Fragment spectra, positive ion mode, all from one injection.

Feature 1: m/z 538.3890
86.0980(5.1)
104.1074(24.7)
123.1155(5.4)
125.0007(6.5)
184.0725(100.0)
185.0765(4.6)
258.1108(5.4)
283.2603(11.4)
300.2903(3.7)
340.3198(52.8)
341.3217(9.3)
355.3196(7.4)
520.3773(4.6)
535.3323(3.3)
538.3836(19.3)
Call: lysophosphatidylcholine; LPC 19:0; C27H56NO7P; [M+H]+. Retention time: 442 s.
Annotated peaks: m/z 104.1074 C5H14NO+; m/z 125.0007 C2H6O4P+; m/z 258.1108 C8H21NO6P+; m/z 340.3198 C21H42NO2+; m/z 355.3196 C22H43O3+; m/z 520.3773 C27H55NO6P+ loss of H2O; m/z 538.3836 C27H57NO7P+ precursor

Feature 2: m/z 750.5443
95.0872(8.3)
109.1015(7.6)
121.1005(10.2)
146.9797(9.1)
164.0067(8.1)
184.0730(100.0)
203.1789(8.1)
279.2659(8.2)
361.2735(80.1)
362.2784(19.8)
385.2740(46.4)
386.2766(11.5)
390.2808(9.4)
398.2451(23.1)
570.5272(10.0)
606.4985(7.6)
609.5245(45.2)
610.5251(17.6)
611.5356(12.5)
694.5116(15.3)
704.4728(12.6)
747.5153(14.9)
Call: Ion formula C43H77NO7P+; adduct and structure open. Likely class: Glycerophospholipids. Confidence 0.99. Retention time: 461 s.
Annotated peaks: m/z 109.1015 C8H13+; m/z 121.1005 C9H13+; m/z 203.1789 C15H23+; m/z 361.2735 C23H37O3+; m/z 390.2808 C27H36NO+; m/z 398.2451 C21H37NO4P+; m/z 570.5272 C38H68NO2+; m/z 609.5245 C41H69O3+

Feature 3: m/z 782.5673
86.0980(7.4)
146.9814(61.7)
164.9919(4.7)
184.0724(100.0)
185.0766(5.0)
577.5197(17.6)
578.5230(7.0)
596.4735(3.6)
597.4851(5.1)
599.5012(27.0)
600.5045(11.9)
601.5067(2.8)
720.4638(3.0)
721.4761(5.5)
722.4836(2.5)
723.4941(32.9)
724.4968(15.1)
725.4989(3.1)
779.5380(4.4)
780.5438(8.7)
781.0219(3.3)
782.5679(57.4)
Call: Ion formula C42H82NNaO8P+; adduct and structure open. Likely class: Glycerophospholipids. Confidence 1.00. Retention time: 507 s.
Annotated peaks: m/z 146.9814 C2H5NaO4P+; m/z 164.9919 C2H7NaO5P+; m/z 723.4941 C39H73NaO8P+ loss of C3H9N; m/z 782.5679 C42H82NNaO8P+ precursor

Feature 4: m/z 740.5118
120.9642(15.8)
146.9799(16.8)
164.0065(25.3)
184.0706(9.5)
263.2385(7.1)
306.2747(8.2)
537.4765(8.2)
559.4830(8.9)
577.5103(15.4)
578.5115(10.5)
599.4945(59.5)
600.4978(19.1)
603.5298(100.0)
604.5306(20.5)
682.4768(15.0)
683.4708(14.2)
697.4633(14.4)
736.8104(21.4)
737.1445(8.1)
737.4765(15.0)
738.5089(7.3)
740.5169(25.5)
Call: Unassigned. Retention time: 603 s.

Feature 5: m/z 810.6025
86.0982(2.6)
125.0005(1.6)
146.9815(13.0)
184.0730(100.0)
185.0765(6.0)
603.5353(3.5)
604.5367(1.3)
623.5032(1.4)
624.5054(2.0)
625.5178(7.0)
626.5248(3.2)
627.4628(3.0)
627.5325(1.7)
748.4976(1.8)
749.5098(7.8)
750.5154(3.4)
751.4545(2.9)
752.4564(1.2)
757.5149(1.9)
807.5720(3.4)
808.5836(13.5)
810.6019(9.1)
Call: Ion C46H85NO8P+, likely [M+H]+ of C46H84NO8P; structure open. Likely class: Glycerophospholipids. Confidence 0.94. Retention time: 479 s.

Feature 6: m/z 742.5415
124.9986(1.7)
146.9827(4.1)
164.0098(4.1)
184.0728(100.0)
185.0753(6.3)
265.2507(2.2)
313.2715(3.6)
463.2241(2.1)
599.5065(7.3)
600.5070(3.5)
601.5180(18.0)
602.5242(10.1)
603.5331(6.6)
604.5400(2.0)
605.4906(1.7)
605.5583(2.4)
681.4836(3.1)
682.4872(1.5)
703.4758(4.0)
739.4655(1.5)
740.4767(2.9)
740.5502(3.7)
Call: Ion formula C41H77NO8P+; adduct and structure open. Likely class: Glycerophospholipids. Confidence 0.99. Retention time: 494 s.
Annotated peaks: m/z 164.0098 C4H7NO4P+; m/z 599.5065 C39H67O4+; m/z 601.5180 C39H69O4+; m/z 602.5242 C35H73NO4P+; m/z 603.5331 C39H71O4+

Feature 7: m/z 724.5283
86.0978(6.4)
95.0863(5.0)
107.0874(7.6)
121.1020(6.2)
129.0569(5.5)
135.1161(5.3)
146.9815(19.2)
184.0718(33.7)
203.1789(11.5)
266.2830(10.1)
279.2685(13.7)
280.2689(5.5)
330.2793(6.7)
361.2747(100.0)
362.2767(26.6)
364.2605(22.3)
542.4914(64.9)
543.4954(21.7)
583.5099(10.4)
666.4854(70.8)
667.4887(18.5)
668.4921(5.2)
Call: Ion formula C41H75NO7P+; adduct and structure open. Likely class: Glycerophospholipids. Confidence 0.99. Retention time: 446 s.
Annotated peaks: m/z 95.0863 C7H11+; m/z 121.1020 C9H13+; m/z 135.1161 C10H15+; m/z 203.1789 C15H23+; m/z 266.2830 C18H36N+; m/z 279.2685 C19H35O+; m/z 330.2793 C22H36NO+; m/z 361.2747 C23H37O3+; m/z 364.2605 C18H39NO4P+; m/z 542.4914 C36H64NO2+; m/z 583.5099 C39H67O3+; m/z 666.4854 C38H69NO6P+ loss of C3H6O

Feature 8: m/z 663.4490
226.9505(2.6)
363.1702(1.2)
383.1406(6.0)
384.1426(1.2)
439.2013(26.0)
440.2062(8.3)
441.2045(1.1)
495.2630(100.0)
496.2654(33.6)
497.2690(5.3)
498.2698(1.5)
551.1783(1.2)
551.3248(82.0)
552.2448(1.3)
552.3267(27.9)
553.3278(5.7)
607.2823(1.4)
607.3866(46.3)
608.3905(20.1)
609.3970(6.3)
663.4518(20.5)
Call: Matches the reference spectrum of Tris(2,4-di-tert-butylphenyl)phosphate. Formula C42H63O4P, ion [M+H]+, structure CC(C)(C)c1ccc(OP(=O)(Oc2ccc(C(C)(C)C)cc2C(C)(C)C)Oc2ccc(C(C)(C)C)cc2C(C)(C)C)c(C(C)(C)C)c1. Class: Organic acids and derivatives / Organic phosphoric acids and derivatives. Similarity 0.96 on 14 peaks. Retention time: 679 s.
Annotated peaks: m/z 383.1406 C22H24O4P+; m/z 439.2013 C26H32O4P+; m/z 495.2630 C30H40O4P+; m/z 663.4518 C42H64O4P+ precursor

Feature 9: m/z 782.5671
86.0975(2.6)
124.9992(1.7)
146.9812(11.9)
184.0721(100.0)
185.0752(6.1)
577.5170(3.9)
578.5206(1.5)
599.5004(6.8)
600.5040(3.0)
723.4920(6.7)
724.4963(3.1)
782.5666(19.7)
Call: Ion formula C42H82NNaO8P+; adduct and structure open. Likely class: Glycerophospholipids. Confidence 0.97. Retention time: 527 s.
Annotated peaks: m/z 146.9812 C2H5NaO4P+; m/z 723.4920 C39H73NaO8P+ loss of C3H9N; m/z 782.5666 C42H82NNaO8P+ precursor

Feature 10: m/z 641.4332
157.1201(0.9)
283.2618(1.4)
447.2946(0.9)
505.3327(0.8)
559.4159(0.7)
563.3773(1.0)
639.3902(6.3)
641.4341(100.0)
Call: Not annotated. Retention time: 511 s.

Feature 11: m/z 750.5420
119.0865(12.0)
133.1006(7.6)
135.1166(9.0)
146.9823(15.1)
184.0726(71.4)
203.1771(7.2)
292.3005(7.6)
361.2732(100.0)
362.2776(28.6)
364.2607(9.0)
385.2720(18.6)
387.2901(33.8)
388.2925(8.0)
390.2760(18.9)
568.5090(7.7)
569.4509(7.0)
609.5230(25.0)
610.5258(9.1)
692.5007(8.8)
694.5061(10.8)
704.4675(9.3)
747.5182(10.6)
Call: Ion formula C43H77NO7P+; adduct and structure open. Likely class: Glycerophospholipids. Confidence 0.99. Retention time: 503 s.
Annotated peaks: m/z 119.0865 C9H11+; m/z 133.1006 C10H13+; m/z 135.1166 C10H15+; m/z 292.3005 C20H38N+; m/z 361.2732 C23H37O3+; m/z 364.2607 C18H39NO4P+; m/z 387.2901 C25H39O3+; m/z 390.2760 C20H41NO4P+; m/z 568.5090 C38H66NO2+; m/z 692.5007 C40H71NO6P+ loss of C3H6O

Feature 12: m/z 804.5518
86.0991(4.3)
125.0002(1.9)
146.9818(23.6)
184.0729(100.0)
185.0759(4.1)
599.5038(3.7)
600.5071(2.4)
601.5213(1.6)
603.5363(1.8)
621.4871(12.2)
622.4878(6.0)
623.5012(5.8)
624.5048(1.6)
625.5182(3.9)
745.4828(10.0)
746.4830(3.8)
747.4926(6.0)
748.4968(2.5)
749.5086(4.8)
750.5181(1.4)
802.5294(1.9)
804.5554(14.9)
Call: Lipid PC 38:7 (C46H78NO8P, [M+H]+); chains and positions are not fixed. Confidence 0.93. Retention time: 488 s.
Annotated peaks: m/z 745.4828 C43H70O8P+ loss of C3H9N; m/z 747.4926 C43H72O8P+ loss of C3H7N; m/z 749.5086 C43H74O8P+ loss of C3H5N; m/z 804.5554 C46H79NO8P+ precursor

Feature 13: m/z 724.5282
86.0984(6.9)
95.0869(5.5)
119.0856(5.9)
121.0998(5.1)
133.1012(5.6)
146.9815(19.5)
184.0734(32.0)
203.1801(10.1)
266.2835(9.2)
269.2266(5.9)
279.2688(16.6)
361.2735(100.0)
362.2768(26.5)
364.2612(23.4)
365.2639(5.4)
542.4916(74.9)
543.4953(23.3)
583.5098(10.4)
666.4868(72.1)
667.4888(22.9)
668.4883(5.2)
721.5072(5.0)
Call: Ion formula C41H75NO7P+; adduct and structure open. Likely class: Glycerophospholipids. Confidence 0.99. Retention time: 477 s.
Annotated peaks: m/z 119.0856 C9H11+; m/z 133.1012 C10H13+; m/z 203.1801 C15H23+; m/z 266.2835 C18H36N+; m/z 269.2266 C20H29+; m/z 279.2688 C19H35O+; m/z 361.2735 C23H37O3+; m/z 364.2612 C18H39NO4P+; m/z 542.4916 C36H64NO2+; m/z 583.5098 C39H67O3+; m/z 666.4868 C38H69NO6P+ loss of C3H6O

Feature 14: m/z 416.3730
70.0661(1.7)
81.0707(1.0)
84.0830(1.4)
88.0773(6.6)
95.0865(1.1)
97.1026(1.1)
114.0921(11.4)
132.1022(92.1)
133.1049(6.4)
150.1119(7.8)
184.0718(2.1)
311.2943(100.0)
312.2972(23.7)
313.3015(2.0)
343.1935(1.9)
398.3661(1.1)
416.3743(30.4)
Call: Ion formula C24H50NO4+; adduct and structure open. Likely class: Fatty Acyls. Confidence 1.00. Retention time: 440 s.
Annotated peaks: m/z 114.0921 C6H12NO+; m/z 132.1022 C6H14NO2+; m/z 150.1119 C6H16NO3+; m/z 311.2943 C20H39O2+; m/z 416.3743 C24H50NO4+ precursor

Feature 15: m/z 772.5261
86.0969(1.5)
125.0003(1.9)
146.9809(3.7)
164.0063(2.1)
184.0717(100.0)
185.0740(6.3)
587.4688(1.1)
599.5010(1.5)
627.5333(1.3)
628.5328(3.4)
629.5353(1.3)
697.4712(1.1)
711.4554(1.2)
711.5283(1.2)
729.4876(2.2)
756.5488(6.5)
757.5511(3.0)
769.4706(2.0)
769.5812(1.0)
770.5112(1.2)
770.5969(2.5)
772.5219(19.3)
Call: Ion formula C43H76NNaO7P+; adduct and structure open. Likely class: Glycerophospholipids. This ion alone may not settle the call. Confidence 0.94. Retention time: 542 s.

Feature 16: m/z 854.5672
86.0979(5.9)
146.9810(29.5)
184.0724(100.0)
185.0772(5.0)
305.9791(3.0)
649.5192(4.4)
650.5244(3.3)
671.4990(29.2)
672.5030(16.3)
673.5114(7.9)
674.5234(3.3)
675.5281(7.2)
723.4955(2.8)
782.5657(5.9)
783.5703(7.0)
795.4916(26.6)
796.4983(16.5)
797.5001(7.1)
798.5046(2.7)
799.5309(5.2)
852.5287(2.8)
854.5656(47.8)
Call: Ion formula C48H82NNaO8P+; adduct and structure open. Likely class: Glycerophospholipids. Confidence 0.97. Retention time: 521 s.
Annotated peaks: m/z 146.9810 C2H5NaO4P+; m/z 795.4916 C45H73NaO8P+ loss of C3H9N; m/z 796.4983 C45H74NaO8P+•; m/z 799.5309 C47H76O8P+ loss of CH6NNa; m/z 854.5656 C48H82NNaO8P+ precursor

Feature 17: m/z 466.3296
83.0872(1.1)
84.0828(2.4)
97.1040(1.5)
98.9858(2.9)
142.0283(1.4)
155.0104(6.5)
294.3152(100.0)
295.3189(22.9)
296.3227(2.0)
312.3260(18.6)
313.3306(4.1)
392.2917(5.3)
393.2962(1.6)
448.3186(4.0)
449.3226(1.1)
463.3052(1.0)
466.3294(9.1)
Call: Ion C23H49NO6P+, likely [M+H]+ of C23H48NO6P; structure open. Likely class: Glycerophospholipids. Confidence 0.98. Retention time: 431 s.
Possible structures for C23H48NO6P [M+H]+ (probability): CCCCCCCCC=CCCCCCCCCNCCOP(=O)(O)OCC(O)CO (in silico), p=0.09; something else, p=0.91
Annotated peaks: m/z 155.0104 C3H8O5P+; m/z 294.3152 C20H40N+; m/z 312.3260 C20H42NO+; m/z 392.2917 C20H43NO4P+ loss of C3H6O2; m/z 448.3186 C23H47NO5P+ loss of H2O; m/z 466.3294 C23H49NO6P+ precursor

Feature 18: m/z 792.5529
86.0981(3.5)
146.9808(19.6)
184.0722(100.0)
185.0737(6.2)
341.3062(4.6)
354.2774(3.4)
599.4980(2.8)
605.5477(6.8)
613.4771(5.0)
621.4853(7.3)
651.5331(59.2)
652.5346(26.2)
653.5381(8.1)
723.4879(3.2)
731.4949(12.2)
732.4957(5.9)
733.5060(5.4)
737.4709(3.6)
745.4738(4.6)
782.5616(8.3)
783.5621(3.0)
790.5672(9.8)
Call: Ion formula C45H79NO8P+; adduct and structure open. Likely class: Glycerophospholipids. Confidence 0.97. Retention time: 535 s.
Annotated peaks: m/z 341.3062 C21H41O3+; m/z 605.5477 C39H73O4+

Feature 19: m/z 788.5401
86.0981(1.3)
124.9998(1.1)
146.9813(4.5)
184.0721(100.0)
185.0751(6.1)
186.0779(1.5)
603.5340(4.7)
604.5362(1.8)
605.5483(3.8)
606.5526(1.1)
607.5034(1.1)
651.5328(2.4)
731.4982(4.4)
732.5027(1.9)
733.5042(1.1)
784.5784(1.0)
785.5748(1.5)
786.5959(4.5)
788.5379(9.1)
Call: Ion formula C42H79NO10P+; adduct and structure open. Likely class: Glycerophospholipids. Confidence 0.99. Retention time: 524 s.
Annotated peaks: m/z 603.5340 C39H71O4+; m/z 788.5379 C42H79NO10P+ precursor

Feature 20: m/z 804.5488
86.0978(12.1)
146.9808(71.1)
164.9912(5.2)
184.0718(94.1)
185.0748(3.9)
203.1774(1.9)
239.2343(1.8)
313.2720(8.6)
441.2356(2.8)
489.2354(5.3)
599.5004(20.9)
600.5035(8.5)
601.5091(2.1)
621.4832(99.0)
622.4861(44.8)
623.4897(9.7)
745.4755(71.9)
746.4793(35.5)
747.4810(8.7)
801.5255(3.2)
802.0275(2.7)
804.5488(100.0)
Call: Ion formula C44H80NNaO8P+; adduct and structure open. Likely class: Glycerophospholipids. Confidence 0.98. Retention time: 532 s.
Annotated peaks: m/z 146.9808 C2H5NaO4P+; m/z 313.2720 C19H37O3+; m/z 489.2354 C25H39NaO6P+; m/z 745.4755 C41H71NaO8P+ loss of C3H9N; m/z 804.5488 C44H80NNaO8P+ precursor

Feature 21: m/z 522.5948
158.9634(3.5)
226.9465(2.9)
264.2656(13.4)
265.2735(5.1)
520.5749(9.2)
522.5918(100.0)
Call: Unassigned. Retention time: 658 s.

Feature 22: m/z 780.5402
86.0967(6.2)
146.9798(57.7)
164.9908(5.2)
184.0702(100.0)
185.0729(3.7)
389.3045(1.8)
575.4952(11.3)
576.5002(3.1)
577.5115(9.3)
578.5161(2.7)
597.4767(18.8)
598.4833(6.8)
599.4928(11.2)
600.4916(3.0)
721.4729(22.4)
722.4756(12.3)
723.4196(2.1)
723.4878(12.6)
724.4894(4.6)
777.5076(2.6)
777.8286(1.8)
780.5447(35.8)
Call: Unknown. Retention time: 610 s.

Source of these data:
Species: Mus musculus
Acquired on: impact
Preparation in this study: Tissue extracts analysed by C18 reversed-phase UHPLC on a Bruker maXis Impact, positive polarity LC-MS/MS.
Treatment: GBS colonization
Method: C18 RP-UHPLC positive maXis Impact
Material: uterus
Keywords: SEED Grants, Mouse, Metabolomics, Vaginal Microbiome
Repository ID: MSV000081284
